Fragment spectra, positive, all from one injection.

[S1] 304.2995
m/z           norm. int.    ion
304.300       100           precursor
91.055        20            C7H7+
212.238       13            C14H30N+ (C7H8 lost)
58.066        3             C3H8N+
68.944        2
Annotation?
[M]+ of C21H38N: Benzododecinium, CCCCCCCCCCCC[N+](C)(C)Cc1ccccc1, or an isomer much like it. Class: Benzene and substituted derivatives. Estimated probability 0.96. Observed at 510 s.
Ranked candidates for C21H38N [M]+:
  Benzododecinium, CCCCCCCCCCCC[N+](C)(C)Cc1ccccc1: 0.96
  not listed: 0.04

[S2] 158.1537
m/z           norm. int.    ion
158.154       100           precursor
102.092       26            C5H12NO+ (C4H8 lost)
57.071        7             C4H9+
98.097        2             C6H12N+ (C3H8O lost)
89.108        1
Annotation?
Likely formula C9H19NO ([M+H]+, ion C9H20NO+). Estimated probability 0.92. Observed at 513 s.
Ranked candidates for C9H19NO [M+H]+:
  N,N-dibutylformamide, CCCCN(C=O)CCCC: 0.30
  N-tert-butyl-2,2-dimethylpropanamide, CC(C)(C)NC(=O)C(C)(C)C: 0.07
  not listed: 0.63

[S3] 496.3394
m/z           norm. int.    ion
496.340       100           precursor
184.074       39
104.108       23            C5H14NO+
439.835       5
491.315       4
210.943       4
135.079       3
Which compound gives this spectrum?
[M+H]+ of LPC 16:0, C24H50NO7P (rule-based lipid annotation). Observed at 514 s.

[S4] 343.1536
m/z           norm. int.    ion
163.075       100           C10H11O2+
105.034       37            C7H5O+
250.804       4
79.974        3
77.996        3
What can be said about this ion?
Composition C20H23O5+; not identified further. Estimated probability 0.99. Observed at 516 s.

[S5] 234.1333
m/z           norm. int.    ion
217.107       100           C10H17O5+ (NH3 lost)
173.081       36            C8H13O4+ (C2H7NO lost)
155.070       18            C8H11O3+ (C2H9NO2 lost)
111.045       15            C6H7O2+
89.060        4             C4H9O2+
199.096       4
207.919       3
151.872       2
124.870       2
What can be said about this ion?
Composition C10H20NO5+; not identified further. Estimated probability 1.00. Observed at 516 s.

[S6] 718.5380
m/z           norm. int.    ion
603.535       100
69.071        15            C5H9+
109.102       13            C8H13+
95.086        12            C7H11+
121.102       11            C9H13+
135.117       11            C10H15+
81.071        7             C6H9+
83.086        6             C6H11+
184.074       5
111.117       4             C8H15+
97.102        4             C7H13+
57.071        4
265.256       3
336.166       3
Annotation?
Composition C39H77NO8P+; not identified further. Class: Glycerophospholipids. Estimated probability 0.99. Observed at 517 s.

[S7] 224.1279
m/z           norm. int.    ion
224.128       100           precursor
165.055       35            C9H9O3+ (C3H9N lost)
93.071        13            C7H9+
121.065       12            C8H9O+
58.066        7             C3H8N+
60.082        3             C3H10N+
192.017       3
68.998        2             C3HO2+
151.998       2
114.846       2
What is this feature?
Composition C12H18NO3+; not identified further. Estimated probability 1.00. Observed at 517 s.

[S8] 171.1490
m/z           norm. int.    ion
171.150       100           precursor
58.066        58            C3H8N+
89.071        50            C3H9N2O+ (C6H10 lost)
72.045        28            C3H6NO+ (C6H13N lost)
72.038        25
72.034        16
57.071        12            C4H9+
87.045        10
111.093       6             C6H11N2+ (C3H8O lost)
71.065        6
70.939        5
Which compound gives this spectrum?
Likely formula C9H18N2O ([M+H]+, ion C9H19N2O+). Estimated probability 0.91. Observed at 518 s.
Ranked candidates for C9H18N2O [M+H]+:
  N-ethyl-4,4,6-trimethyl-1,3-oxazinan-2-imine, CCN=C1NC(C)(C)CC(C)O1: 0.12
  3-Cyclohexyl-1,1-dimethylurea, CN(C)C(=O)NC1CCCCC1: 0.06
  CC1(C)CC(=NO)CC(C)(C)N1: 0.03
  not listed: 0.79

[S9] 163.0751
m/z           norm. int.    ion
105.034       100           C7H5O+ (C3H6O lost)
89.060        52
57.071        51
163.075       39            precursor
55.055        24            C4H7+
107.071       17
101.097       6
83.086        5
87.034        3
What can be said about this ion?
Composition C10H11O2+; not identified further. Estimated probability 1.00. Observed at 521 s.

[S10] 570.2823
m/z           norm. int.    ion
385.275       100           C25H37O3+
570.285       30            precursor
91.055        11            C7H7+
243.244       9
409.943       8
67.055        7             C5H7+
105.071       6             C8H9+
54.902        6
Annotation?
Composition C28H45NO9P+; not identified further. Class: Glycerophospholipids. Estimated probability 0.92. Observed at 522 s.

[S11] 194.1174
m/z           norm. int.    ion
194.118       100           precursor
135.044       27            C8H7O2+ (C3H9N lost)
58.066        13            C3H8N+
171.910       3
Identity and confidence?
Likely formula C11H15NO2 ([M+H]+, ion C11H16NO2+). Estimated probability 0.92. Observed at 523 s.
Ranked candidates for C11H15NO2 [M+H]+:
  1,3-Benzodioxolylbutanamine, CCC(N)Cc1ccc2c(c1)OCO2: 0.37
  3-[[ethyl(methyl)amino]methyl]benzoic acid, CCN(C)Cc1cccc(C(=O)O)c1: 0.07
  CNC(C)Cc1cccc(C(=O)O)c1 (in silico): 0.03
  not listed: 0.53

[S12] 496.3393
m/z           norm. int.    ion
184.073       100
496.337       77            precursor
104.107       66            C5H14NO+
319.789       9
427.071       8
332.262       8
336.814       7
477.913       7
422.912       7
139.002       7
86.097        7             C5H12N+
76.105        6
128.149       6
What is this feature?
Level 3: LPC 16:0 | C24H50NO7P | [M+H]+. The spectrum gives chain length, not branching or attachment site. Observed at 524 s.

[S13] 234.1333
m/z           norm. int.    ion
217.107       100           C10H17O5+ (NH3 lost)
173.081       31            C8H13O4+ (C2H7NO lost)
155.070       16            C8H11O3+ (C2H9NO2 lost)
111.045       13            C6H7O2+
129.055       3
69.015        3
Identity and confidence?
Composition C10H20NO5+; not identified further. Estimated probability 1.00. Observed at 527 s.

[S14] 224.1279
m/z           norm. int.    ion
224.128       100           precursor
165.055       35            C9H9O3+ (C3H9N lost)
121.065       17            C8H9O+
93.071        9             C7H9+
58.066        5             C3H8N+
79.055        4             C6H7+
60.081        3             C3H10N+
89.908        3
181.179       2
103.931       2
Which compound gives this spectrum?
Composition C12H18NO3+; not identified further. Estimated probability 1.00. Observed at 528 s.

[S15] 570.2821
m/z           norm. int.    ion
385.274       100
570.282       34            precursor
93.070        13            C7H9+
79.055        12
91.055        11            C7H7+
67.055        10
105.070       9             C8H9+
119.086       8             C9H11+
71.946        8
81.071        7
131.086       7             C10H11+
95.086        6             C7H11+
145.101       6             C11H13+
88.040        3
Annotation?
Level 3: C28H44NO9P | [M+H]+ | LPS 22:6 or isomer. The chain is known only by its carbons and double bonds. Belongs to lysophosphatidylserine. Observed at 533 s.

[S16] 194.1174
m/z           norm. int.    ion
194.118       100           precursor
135.044       31            C8H7O2+ (C3H9N lost)
58.066        6             C3H8N+
101.061       4             C5H9O2+ (C6H7N lost)
Which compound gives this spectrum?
Likely formula C11H15NO2 ([M+H]+, ion C11H16NO2+). Estimated probability 0.94. Observed at 534 s.
Ranked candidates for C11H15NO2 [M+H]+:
  1,3-Benzodioxolylbutanamine, CCC(N)Cc1ccc2c(c1)OCO2: 0.11
  CNC(C)Cc1cccc(C(=O)O)c1 (in silico): 0.07
  CCC(N)Cc1ccc2cc1OCO2: 0.05
  not listed: 0.77

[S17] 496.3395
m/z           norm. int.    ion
184.073       100
496.341       88            precursor
104.107       57            C5H14NO+
86.097        8             C5H12N+
448.144       6
271.213       6
314.805       6
114.043       5
157.071       5
178.059       5
95.094        5
Identity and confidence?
[M+H]+ of LPC 16:0, C24H50NO7P (rule-based lipid annotation). Observed at 535 s.

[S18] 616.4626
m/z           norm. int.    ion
616.466       100           precursor
89.060        44            C4H9O2+
133.086       10            C6H13O3+
57.071        9             C4H9+
85.102        8             C6H13+
71.086        5             C5H11+
184.071       5
407.837       5
73.065        4             C4H9O+
97.087        4
310.000       4
Annotation?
Likely formula C30H62O11 ([M+NH4]+, ion C30H66NO11+). Class: Organooxygen compounds. Estimated probability 0.94. Observed at 536 s.
Ranked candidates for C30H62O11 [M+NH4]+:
  CCCCCCCCCCOCCOCCOCCOCCOCCOCCOCCOCCOCCOCCO: 0.46
  not listed: 0.54

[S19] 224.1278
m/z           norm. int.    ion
224.128       100           precursor
165.055       27            C9H9O3+ (C3H9N lost)
121.065       12            C8H9O+
93.070        11            C7H9+
79.055        4             C6H7+
58.066        3             C3H8N+
182.103       2
73.029        2             C3H5O2+
193.917       2
167.019       2
87.065        2
Which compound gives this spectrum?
Composition C12H18NO3+; not identified further. Estimated probability 1.00. Observed at 539 s.

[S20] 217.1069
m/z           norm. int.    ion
173.081       100           C8H13O4+ (C2H4O lost)
217.107       94            precursor
155.070       71            C8H11O3+ (C2H6O2 lost)
111.045       44            C6H7O2+
71.933        26
129.055       17            C6H9O3+ (C4H8O2 lost)
199.097       8             C10H15O4+ (H2O lost)
101.060       7             C5H9O2+
89.061        7             C4H9O2+
83.050        5             C5H7O+
84.079        4
76.018        4
80.949        4
193.985       4
What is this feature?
Composition C10H17O5+; not identified further. Estimated probability 0.99. Observed at 542 s.

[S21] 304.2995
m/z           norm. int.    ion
304.300       100           precursor
91.055        25            C7H7+
212.238       18            C14H30N+ (C7H8 lost)
58.066        5             C3H8N+
219.908       3
74.097        3             C4H12N+
73.023        2
65.050        2
Identity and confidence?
Composition C21H38N+; not identified further. Class: Benzene and substituted derivatives. Estimated probability 1.00. Observed at 543 s.

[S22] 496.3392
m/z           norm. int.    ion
496.339       100           precursor
184.073       76
104.107       35            C5H14NO+
86.097        6             C5H12N+
316.309       4
304.221       4
355.056       4
266.872       4
Which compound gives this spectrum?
[M+H]+ of LPC 16:0, C24H50NO7P (rule-based lipid annotation). Observed at 545 s.

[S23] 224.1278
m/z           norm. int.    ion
224.128       100           precursor
165.055       33            C9H9O3+ (C3H9N lost)
93.070        14            C7H9+
121.065       14            C8H9O+
58.066        5             C3H8N+
79.055        3             C6H7+
60.082        3             C3H10N+
73.029        2             C3H5O2+
162.165       2
What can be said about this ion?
Composition C12H18NO3+; not identified further. Estimated probability 1.00. Observed at 549 s.

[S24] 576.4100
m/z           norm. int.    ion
576.414       100           precursor
89.060        37            C4H9O2+
133.086       21            C6H13O3+
57.071        19            C4H9+
121.066       7             C8H9O+
559.386       6             C30H55O9+ (NH3 lost)
233.191       6             C16H25O+
277.216       6             C18H29O2+
70.066        5
87.045        4             C4H7O2+
147.081       3             C10H11O+
239.826       3
Best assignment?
Composition C30H58NO9+; not identified further. Estimated probability 1.00. Observed at 553 s.

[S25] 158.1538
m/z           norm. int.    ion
158.154       100           precursor
102.092       27            C5H12NO+ (C4H8 lost)
71.066        17
71.062        4
57.071        3             C4H9+
89.121        1
67.980        1
57.917        1
72.081        1             C4H10N+ (C5H10O lost)
Identity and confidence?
Composition C9H20NO+; not identified further. Estimated probability 0.99. Observed at 556 s.

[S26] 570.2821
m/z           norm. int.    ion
385.274       100
570.290       39            precursor
67.055        15
88.040        12
91.055        12            C7H7+
93.070        11            C7H9+
81.071        11
79.055        11
119.086       8             C9H11+
105.070       7             C8H9+
95.086        7             C7H11+
106.050       6             C3H8NO3+
98.985        6             H4O4P+
133.101       5             C10H13+
Annotation?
Tentative: LPS 22:6 (C28H44NO9P, [M+H]+). Belongs to lysophosphatidylserine. Observed at 556 s.

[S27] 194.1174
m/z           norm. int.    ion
194.118       100           precursor
135.044       32            C8H7O2+ (C3H9N lost)
58.066        4             C3H8N+
120.012       4
135.134       3
107.858       3
Annotation?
Likely formula C11H15NO2 ([M+H]+, ion C11H16NO2+). Estimated probability 0.91. Observed at 556 s.
Ranked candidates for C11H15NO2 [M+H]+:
  1,3-Benzodioxolylbutanamine, CCC(N)Cc1ccc2c(c1)OCO2: 0.10
  CNC(C)Cc1cccc(C(=O)O)c1 (in silico): 0.07
  not listed: 0.83

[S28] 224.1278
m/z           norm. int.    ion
224.128       100           precursor
165.055       36            C9H9O3+ (C3H9N lost)
93.071        12            C7H9+
121.065       12            C8H9O+
58.066        4             C3H8N+
60.082        3             C3H10N+
79.055        3             C6H7+
72.877        2
174.157       2
207.799       2
119.918       2
Which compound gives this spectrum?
Composition C12H18NO3+; not identified further. Estimated probability 1.00. Observed at 560 s.

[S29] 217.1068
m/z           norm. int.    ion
173.081       100           C8H13O4+ (C2H4O lost)
217.107       90            precursor
155.070       82            C8H11O3+ (C2H6O2 lost)
111.044       47            C6H7O2+
129.055       9             C6H9O3+ (C4H8O2 lost)
101.060       7             C5H9O2+
55.055        6             C4H7+
199.096       6
83.050        6             C5H7O+
89.060        6             C4H9O2+
147.066       3
What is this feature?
Composition C10H17O5+; not identified further. Estimated probability 0.99. Observed at 563 s.

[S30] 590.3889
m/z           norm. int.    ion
590.391       100           precursor
87.045        17            C4H7O2+
103.039       13            C4H7O3+
89.060        12            C4H9O2+
57.071        11            C4H9+
121.065       9             C8H9O+
165.092       4             C10H13O2+
133.086       4             C6H13O3+
573.362       3
233.190       3             C16H25O+
184.074       3
147.081       3             C10H11O+
461.955       2
581.864       2
Best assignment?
Likely formula C30H52O10 ([M+NH4]+, ion C30H56NO10+). Estimated probability 0.91. Observed at 566 s.
Ranked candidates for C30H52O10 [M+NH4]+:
  CC(C)(C)CC(C)(C)c1ccc(OCCOCCOCCOCCOCCOCCOCCOCC(=O)O)cc1 (in silico): 0.19
  CCCCCCCCc1ccc(OCCOCCOCCOCCOCCOCCOCCOCC(=O)O)cc1: 0.08
  not listed: 0.73

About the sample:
Organism: Mus musculus
Instrument: Q Exactive
This injection: method: reverse phase LC, Q Exactive, positive mode; extract: chloroform lipid extract, 3x diluted; genotype: wild type; material: whole brain
Data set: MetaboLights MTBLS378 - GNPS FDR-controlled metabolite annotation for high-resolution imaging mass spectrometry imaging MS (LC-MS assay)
Tags: GNPS Metabolomics MetaboLights
